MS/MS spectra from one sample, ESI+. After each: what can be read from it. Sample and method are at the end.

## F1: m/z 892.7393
892.7318 = 999 (precursor), 597.4851 = 131 (C39H65O4+), 875.7107 = 119 (C57H95O6+ loss of NH3)
595.4666 = 90, 619.5191 = 56 (C38H69NO5+•), 577.5147 = 49 (C37H69O4+)
857.7154 = 40, 599.5013 = 37 (C39H67O4+), 593.5109 = 31 (C37H69O5+)
827.6639 = 27, 571.4672 = 19, 821.6622 = 12 (C53H89O6+ loss of C4H9N)
575.3802 = 11, 649.5087 = 11
Annotation: Composition C57H98NO6+; not identified further. Eluted at 9.7 min.

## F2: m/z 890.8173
890.8096 = 999 (precursor), 88.1127 = 130, 579.5316 = 52 (C37H71O4+)
577.5179 = 19 (C37H69O4+), 873.7424 = 16
Annotation: Composition C56H108NO6+; not identified further. Eluted at 10.2 min.

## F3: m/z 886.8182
589.5526 = 999 (C39H73O3+), 587.5369 = 573 (C39H71O3+), 869.7930 = 564 (C57H105O5+ loss of NH3)
613.5522 = 263 (C41H73O3+), 563.5394 = 246 (C37H71O3+), 629.5395 = 206 (C40H71NO4+•)
601.5167 = 195 (C39H69O4+), 591.5712 = 156 (C39H75O3+), 537.5255 = 120
599.5027 = 104, 628.5333 = 98, 579.5338 = 90 (C37H71O4+)
605.5471 = 86 (C39H73O4+), 577.5144 = 83
Annotation: Composition C57H108NO5+; not identified further. Eluted at 10.8 min.

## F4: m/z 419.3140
149.0225 = 999 (C8H5O3+), 419.3127 = 945 (precursor), 298.9510 = 159
275.1620 = 131, 127.1470 = 118 (C9H19+), 340.9438 = 117
71.0868 = 96, 293.1689 = 94, 232.9711 = 80
358.9660 = 79, 298.9323 = 76, 314.9681 = 74
85.1024 = 73, 358.9466 = 66
Annotation: Likely formula C26H42O4 ([M+H]+, ion C26H43O4+). Eluted at 16.2 min.
Chance of each structure for C26H42O4 [M+H]+: 0.28 Diisononyl phthalate, CC(C)CCCCCCOC(=O)c1ccccc1C(=O)OCCCCCCC(C)C | 0.07 Dinonyl phthalate, CCCCCCCCCOC(=O)c1ccccc1C(=O)OCCCCCCCCC | 0.06 bis(4,5-dimethylheptyl) benzene-1,2-dicarboxylate, CCC(C)C(C)CCCOC(=O)c1ccccc1C(=O)OCCCC(C)C(C)CC | 0.05 Octyl decyl phthalate, CCCCCCCCCCOC(=O)c1ccccc1C(=O)OCCCCCCCC | 0.04 bis(5-ethylheptyl) benzene-1,2-dicarboxylate, CCC(CC)CCCCOC(=O)c1ccccc1C(=O)OCCCCC(CC)CC | 0.50 other

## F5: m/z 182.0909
182.0924 = 999 (precursor), 164.0815 = 542 (C8H10N3O+ loss of H2O), 122.0724 = 199
136.0863 = 164 (C7H10N3+ loss of CH2O2), 119.0606 = 156 (C7H7N2+ loss of CH5NO2), 147.0540 = 123
92.0483 = 70 (C6H6N+ loss of C2H6N2O2), 165.0646 = 62 (C8H9N2O2+ loss of NH3), 123.0800 = 55
121.0731 = 36, 137.0708 = 30 (C7H9N2O+ loss of CH3NO), 81.0461 = 27
109.0770 = 24, 165.0912 = 24
Annotation: Likely formula C8H11N3O2 ([M+H]+, ion C8H12N3O2+). Eluted at 17.8 min.

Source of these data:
Species: Homo sapiens
Study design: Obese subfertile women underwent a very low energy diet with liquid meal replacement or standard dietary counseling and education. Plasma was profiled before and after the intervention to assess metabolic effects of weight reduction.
Material: plasma
Project: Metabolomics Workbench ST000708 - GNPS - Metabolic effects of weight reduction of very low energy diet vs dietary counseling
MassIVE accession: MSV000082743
